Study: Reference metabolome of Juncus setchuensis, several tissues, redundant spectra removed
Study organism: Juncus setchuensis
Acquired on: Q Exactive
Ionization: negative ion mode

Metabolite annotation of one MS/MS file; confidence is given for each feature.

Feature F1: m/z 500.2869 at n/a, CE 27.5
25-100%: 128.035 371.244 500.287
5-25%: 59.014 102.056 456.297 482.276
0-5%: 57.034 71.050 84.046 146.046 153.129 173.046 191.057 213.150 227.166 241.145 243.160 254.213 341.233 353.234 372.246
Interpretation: Composition C25H42NO9-; not identified further. Estimated probability 0.93.
Peaks:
  500.287 C25H42NO9- (precursor)
  482.276 C25H40NO8- (H2O lost)
  456.297 C24H42NO7- (CO2 lost)
  371.244 C20H35O6-
  353.234 C20H33O5-
  254.213 C15H28NO2-
  243.160 C13H23O4-
  241.145 C13H21O4-
  227.166 C13H23O3-
  213.150 C12H21O3-
  191.057 C7H11O6-
  173.046 C7H9O5-
  153.129 C10H17O-
  146.046 C5H8NO4-
  128.035 C5H6NO3-
  102.056 C4H8NO2-
  84.046 C4H6NO-
  71.050 C4H7O-
  59.014 C2H3O2-
  57.034 C3H5O-

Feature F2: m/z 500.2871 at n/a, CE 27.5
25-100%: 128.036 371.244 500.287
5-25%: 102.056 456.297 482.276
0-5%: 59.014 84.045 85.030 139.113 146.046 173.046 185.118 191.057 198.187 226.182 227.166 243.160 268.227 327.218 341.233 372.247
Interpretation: Composition C25H42NO9-; not identified further. Estimated probability 0.93.
Peaks:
  500.287 C25H42NO9- (precursor)
  482.276 C25H40NO8- (H2O lost)
  456.297 C24H42NO7- (CO2 lost)
  371.244 C20H35O6-
  341.233 C19H33O5-
  327.218 C18H31O5-
  243.160 C13H23O4-
  227.166 C13H23O3-
  226.182 C13H24NO2-
  198.187 C12H24NO-
  191.057 C7H11O6-
  185.118 C10H17O3-
  173.046 C7H9O5-
  146.046 C5H8NO4-
  139.113 C9H15O-
  128.036 C5H6NO3-
  102.056 C4H8NO2-
  85.030 C4H5O2-
  84.045 C4H6NO-
  59.014 C2H3O2-

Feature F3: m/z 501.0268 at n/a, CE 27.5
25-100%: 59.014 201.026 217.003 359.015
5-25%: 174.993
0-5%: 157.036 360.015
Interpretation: Unknown.

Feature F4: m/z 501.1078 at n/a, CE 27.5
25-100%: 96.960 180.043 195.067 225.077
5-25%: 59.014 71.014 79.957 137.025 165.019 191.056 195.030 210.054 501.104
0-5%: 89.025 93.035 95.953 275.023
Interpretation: Ion C21H25O12S-; neutral C21H26O12S, RDBE 9; structure open.
Peaks:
  501.104 C21H25O12S- (precursor)
  275.023 C10H11O7S-
  225.077 C11H13O5-
  210.054 C10H10O5-•
  195.067 C10H11O4-
  195.030 C9H7O5-
  191.056 C7H11O6-
  180.043 C9H8O4-•
  165.019 C8H5O4-
  137.025 C7H5O3-
  96.960 HO4S-
  93.035 C6H5O-
  89.025 C3H5O3-
  71.014 C3H3O2-
  59.014 C2H3O2-

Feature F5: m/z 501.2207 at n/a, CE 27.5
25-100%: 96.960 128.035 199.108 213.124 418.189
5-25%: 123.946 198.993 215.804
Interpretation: Unassigned.

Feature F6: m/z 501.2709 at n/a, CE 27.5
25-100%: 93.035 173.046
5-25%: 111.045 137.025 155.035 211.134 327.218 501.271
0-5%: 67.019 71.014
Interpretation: Precursor ion composition C25H41O10-; no structure assigned.
Peaks:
  501.271 C25H41O10- (precursor)
  327.218 C18H31O5-
  211.134 C12H19O3-
  173.046 C7H9O5-
  155.035 C7H7O4-
  137.025 C7H5O3-
  111.045 C6H7O2-
  93.035 C6H5O-
  71.014 C3H3O2-
  67.019 C4H3O-

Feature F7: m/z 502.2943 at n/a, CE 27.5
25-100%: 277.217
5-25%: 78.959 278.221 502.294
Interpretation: C25H45NO7P-; most likely C25H46NO7P as [M-H]-. No structure assigned. Estimated probability 0.99.
Chance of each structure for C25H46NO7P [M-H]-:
  CCC=CCC=CCC=CCCCCCCCC(=O)OCC(O)COP(=O)(O)OCCN(C)C 0.43
  not listed 0.57
Peaks:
  502.294 C25H45NO7P- (precursor)
  277.217 C18H29O2-
  78.959 O3P-

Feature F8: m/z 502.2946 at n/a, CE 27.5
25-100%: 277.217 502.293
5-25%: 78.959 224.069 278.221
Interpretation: C25H45NO7P-; most likely C25H46NO7P as [M-H]-. No structure assigned. Class: Glycerophospholipids. Estimated probability 0.99.
Chance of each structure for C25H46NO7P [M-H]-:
  CCC=CCC=CCC=CCCCCCCCC(=O)OCC(O)COP(=O)(O)OCCN(C)C 0.43
  not listed 0.57
Peaks:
  502.293 C25H45NO7P- (precursor)
  277.217 C18H29O2-
  224.069 C7H15NO5P-
  78.959 O3P-

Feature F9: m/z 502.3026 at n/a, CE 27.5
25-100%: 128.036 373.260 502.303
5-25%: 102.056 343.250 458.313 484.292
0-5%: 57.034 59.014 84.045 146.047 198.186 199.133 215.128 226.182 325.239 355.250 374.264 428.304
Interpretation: Composition C25H44NO9-; not identified further. Estimated probability 0.98.
Peaks:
  502.303 C25H44NO9- (precursor)
  484.292 C25H42NO8- (H2O lost)
  458.313 C24H44NO7- (CO2 lost)
  428.304 C23H42NO6- (C2H2O3 lost)
  373.260 C20H37O6-
  355.250 C20H35O5-
  343.250 C19H35O5-
  325.239 C19H33O4-
  226.182 C13H24NO2-
  215.128 C11H19O4-
  198.186 C12H24NO-
  146.047 C5H8NO4-
  128.036 C5H6NO3-
  102.056 C4H8NO2-
  84.045 C4H6NO-
  59.014 C2H3O2-
  57.034 C3H5O-

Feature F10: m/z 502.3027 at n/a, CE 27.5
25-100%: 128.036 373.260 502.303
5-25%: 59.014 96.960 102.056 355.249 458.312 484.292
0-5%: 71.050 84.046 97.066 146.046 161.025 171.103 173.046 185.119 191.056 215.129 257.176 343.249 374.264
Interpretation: Composition C25H44NO9-; not identified further. Estimated probability 0.98.
Peaks:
  502.303 C25H44NO9- (precursor)
  484.292 C25H42NO8- (H2O lost)
  458.312 C24H44NO7- (CO2 lost)
  373.260 C20H37O6-
  355.249 C20H35O5-
  343.249 C19H35O5-
  257.176 C14H25O4-
  215.129 C11H19O4-
  191.056 C7H11O6-
  185.119 C10H17O3-
  173.046 C7H9O5-
  171.103 C9H15O3-
  161.025 C9H5O3-
  146.046 C5H8NO4-
  128.036 C5H6NO3-
  102.056 C4H8NO2-
  97.066 C6H9O-
  84.046 C4H6NO-
  71.050 C4H7O-
  59.014 C2H3O2-

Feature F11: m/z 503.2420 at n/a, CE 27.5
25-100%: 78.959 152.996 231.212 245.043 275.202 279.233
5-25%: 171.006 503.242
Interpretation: Fragments are those of a lysophosphatidylglycerol. Mass fits LPG 18:4, C24H41O9P, as [M-H]-.
Peaks:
  503.242 C24H40O9P- (precursor)
  279.233 C18H31O2-
  275.202 C18H27O2-
  245.043 C6H14O8P-
  231.212 C17H27-
  171.006 C3H8O6P-
  152.996 C3H6O5P-
  78.959 O3P-

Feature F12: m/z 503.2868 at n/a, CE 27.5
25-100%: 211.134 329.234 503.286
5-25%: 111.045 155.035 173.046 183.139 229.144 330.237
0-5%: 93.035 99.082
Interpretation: Best ion formula, uncertain: C25H43O10-. Estimated probability 0.82.
Peaks:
  503.286 C25H43O10- (precursor)
  329.234 C18H33O5-
  229.144 C12H21O4-
  211.134 C12H19O3-
  183.139 C11H19O2-
  173.046 C7H9O5-
  155.035 C7H7O4-
  111.045 C6H7O2-
  99.082 C6H11O-
  93.035 C6H5O-

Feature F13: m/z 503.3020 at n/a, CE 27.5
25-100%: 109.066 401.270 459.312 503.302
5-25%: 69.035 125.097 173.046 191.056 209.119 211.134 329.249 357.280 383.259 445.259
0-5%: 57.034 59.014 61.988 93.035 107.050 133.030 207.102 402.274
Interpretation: C29H43O7-; most likely C29H44O7 as [M-H]-. No structure assigned. Estimated probability 0.94.
Peaks:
  503.302 C29H43O7- (precursor)
  459.312 C28H43O5- (CO2 lost)
  445.259 C26H37O6- (C3H6O lost)
  401.270 C25H37O4-
  383.259 C25H35O3-
  357.280 C24H37O2-
  329.249 C22H33O2-
  211.134 C12H19O3-
  209.119 C12H17O3-
  207.102 C12H15O3-
  191.056 C7H11O6-
  173.046 C7H9O5-
  133.030 C8H5O2-
  125.097 C8H13O-
  109.066 C7H9O-
  107.050 C7H7O-
  93.035 C6H5O-
  69.035 C4H5O-
  59.014 C2H3O2-
  57.034 C3H5O-

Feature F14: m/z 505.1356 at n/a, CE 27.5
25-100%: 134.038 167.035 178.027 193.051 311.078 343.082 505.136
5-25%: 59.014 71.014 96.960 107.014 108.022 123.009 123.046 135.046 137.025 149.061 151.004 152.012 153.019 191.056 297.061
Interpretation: Composition C24H25O12-; not identified further. Estimated probability 0.97.
Peaks:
  505.136 C24H25O12- (precursor)
  343.082 C18H15O7-
  311.078 C14H15O8-
  193.051 C10H9O4-
  191.056 C7H11O6-
  178.027 C9H6O4-•
  167.035 C8H7O4-
  153.019 C7H5O4-
  152.012 C7H4O4-•
  149.061 C9H9O2-
  137.025 C7H5O3-
  135.046 C8H7O2-
  134.038 C8H6O2-•
  123.046 C7H7O2-
  71.014 C3H3O2-
  59.014 C2H3O2-

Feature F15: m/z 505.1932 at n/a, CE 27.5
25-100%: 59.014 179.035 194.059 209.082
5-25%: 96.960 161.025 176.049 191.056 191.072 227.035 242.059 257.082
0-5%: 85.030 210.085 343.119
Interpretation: Composition C22H33O13-; not identified further. Estimated probability 0.93.
Peaks:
  343.119 C19H19O6-
  257.082 C15H13O4-
  227.035 C13H7O4-
  209.082 C11H13O4-
  194.059 C10H10O4-•
  191.072 C11H11O3-
  191.056 C7H11O6-
  179.035 C9H7O4-
  176.049 C10H8O3-•
  161.025 C9H5O3-
  85.030 C4H5O2-
  59.014 C2H3O2-

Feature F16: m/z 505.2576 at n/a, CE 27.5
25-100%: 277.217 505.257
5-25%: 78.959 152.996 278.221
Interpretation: Lipid: LPG 18:3 (C24H43O9P, [M-H]-). The chain is known only by its carbons and double bonds.
Peaks:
  505.257 C24H42O9P- (precursor)
  277.217 C18H29O2-
  152.996 C3H6O5P-
  78.959 O3P-

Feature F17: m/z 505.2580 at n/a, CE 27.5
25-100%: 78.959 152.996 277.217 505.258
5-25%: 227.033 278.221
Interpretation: LPG 18:3, C24H43O9P, [M-H]-; lysophosphatidylglycerol by its class-specific fragments.
Peaks:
  505.258 C24H42O9P- (precursor)
  277.217 C18H29O2-
  227.033 C6H12O7P-
  152.996 C3H6O5P-
  78.959 O3P-

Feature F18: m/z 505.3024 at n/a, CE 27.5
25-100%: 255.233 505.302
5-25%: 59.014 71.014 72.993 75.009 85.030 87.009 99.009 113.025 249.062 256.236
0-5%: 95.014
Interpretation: Composition C25H45O10-; not identified further. Estimated probability 0.99.
Peaks:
  505.302 C25H45O10- (precursor)
  255.233 C16H31O2-
  249.062 C9H13O8-
  113.025 C5H5O3-
  99.009 C4H3O3-
  95.014 C5H3O2-
  87.009 C3H3O3-
  85.030 C4H5O2-
  75.009 C2H3O3-
  72.993 C2HO3-
  71.014 C3H3O2-
  59.014 C2H3O2-

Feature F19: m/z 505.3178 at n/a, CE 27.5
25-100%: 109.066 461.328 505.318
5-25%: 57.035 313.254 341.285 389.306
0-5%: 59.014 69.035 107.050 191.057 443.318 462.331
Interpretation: C29H45O7-; most likely C29H46O7 as [M-H]-. No structure assigned. Estimated probability 0.77.
Peaks:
  505.318 C29H45O7- (precursor)
  461.328 C28H45O5- (CO2 lost)
  443.318 C28H43O4- (CH2O3 lost)
  389.306 C25H41O3-
  341.285 C24H37O-
  313.254 C22H33O-
  191.057 C7H11O6-
  109.066 C7H9O-
  107.050 C7H7O-
  69.035 C4H5O-
  59.014 C2H3O2-
  57.035 C3H5O-

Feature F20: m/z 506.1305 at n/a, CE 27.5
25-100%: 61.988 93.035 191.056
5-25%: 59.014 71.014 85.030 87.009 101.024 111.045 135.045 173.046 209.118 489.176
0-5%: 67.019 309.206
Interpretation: Formula only (level 4): ion C23H24NO12-; adduct uncertain.
Peaks:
  209.118 C12H17O3-
  191.056 C7H11O6-
  173.046 C7H9O5-
  135.045 C8H7O2-
  111.045 C6H7O2-
  101.024 C4H5O3-
  93.035 C6H5O-
  87.009 C3H3O3-
  85.030 C4H5O2-
  71.014 C3H3O2-
  67.019 C4H3O-
  59.014 C2H3O2-

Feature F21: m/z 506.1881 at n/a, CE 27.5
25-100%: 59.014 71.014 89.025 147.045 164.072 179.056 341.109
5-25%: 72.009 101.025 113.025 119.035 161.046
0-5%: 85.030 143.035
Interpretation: The ion is best explained as C21H32NO13-.
Peaks:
  341.109 C12H21O11-
  179.056 C6H11O6-
  164.072 C9H10NO2-
  161.046 C6H9O5-
  147.045 C9H7O2-
  143.035 C6H7O4-
  119.035 C4H7O4-
  113.025 C5H5O3-
  101.025 C4H5O3-
  89.025 C3H5O3-
  85.030 C4H5O2-
  72.009 C2H2NO2-
  71.014 C3H3O2-
  59.014 C2H3O2-

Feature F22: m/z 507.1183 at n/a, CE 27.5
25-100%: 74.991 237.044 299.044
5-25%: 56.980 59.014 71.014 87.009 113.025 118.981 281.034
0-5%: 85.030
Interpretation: Best ion formula, uncertain: C20H27O13S-. Estimated probability 0.86.
Peaks:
  299.044 C9H15O9S-
  281.034 C9H13O8S-
  237.044 C8H13O6S-
  118.981 C3H3O3S-
  113.025 C5H5O3-
  87.009 C3H3O3-
  85.030 C4H5O2-
  74.991 C2H3OS-
  71.014 C3H3O2-
  59.014 C2H3O2-
  56.980 C2HS-

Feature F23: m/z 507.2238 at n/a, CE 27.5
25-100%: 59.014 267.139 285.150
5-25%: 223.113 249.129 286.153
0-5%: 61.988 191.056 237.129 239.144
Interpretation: Composition C26H35O10-; not identified further. Estimated probability 0.94.
Peaks:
  285.150 C18H21O3-
  267.139 C18H19O2-
  249.129 C18H17O-
  239.144 C17H19O-
  237.129 C17H17O-
  223.113 C16H15O-
  191.056 C7H11O6-
  59.014 C2H3O2-

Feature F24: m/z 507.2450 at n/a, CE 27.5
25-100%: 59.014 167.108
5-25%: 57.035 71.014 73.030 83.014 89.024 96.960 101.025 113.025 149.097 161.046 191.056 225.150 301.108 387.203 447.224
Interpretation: Composition C23H39O12-; not identified further. Estimated probability 1.00.
Peaks:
  447.224 C21H35O10- (C2H4O2 lost)
  387.203 C19H31O8-
  225.150 C13H21O3-
  191.056 C7H11O6-
  167.108 C10H15O2-
  161.046 C6H9O5-
  149.097 C10H13O-
  113.025 C5H5O3-
  101.025 C4H5O3-
  89.024 C3H5O3-
  83.014 C4H3O2-
  73.030 C3H5O2-
  71.014 C3H3O2-
  59.014 C2H3O2-
  57.035 C3H5O-

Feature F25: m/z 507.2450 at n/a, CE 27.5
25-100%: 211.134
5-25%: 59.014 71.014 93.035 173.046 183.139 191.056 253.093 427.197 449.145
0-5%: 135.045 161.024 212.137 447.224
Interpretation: Composition C23H39O12-; not identified further. Estimated probability 0.99.
Peaks:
  447.224 C21H35O10- (C2H4O2 lost)
  253.093 C9H17O8-
  211.134 C12H19O3-
  191.056 C7H11O6-
  183.139 C11H19O2-
  173.046 C7H9O5-
  161.024 C9H5O3-
  135.045 C8H7O2-
  93.035 C6H5O-
  71.014 C3H3O2-
  59.014 C2H3O2-
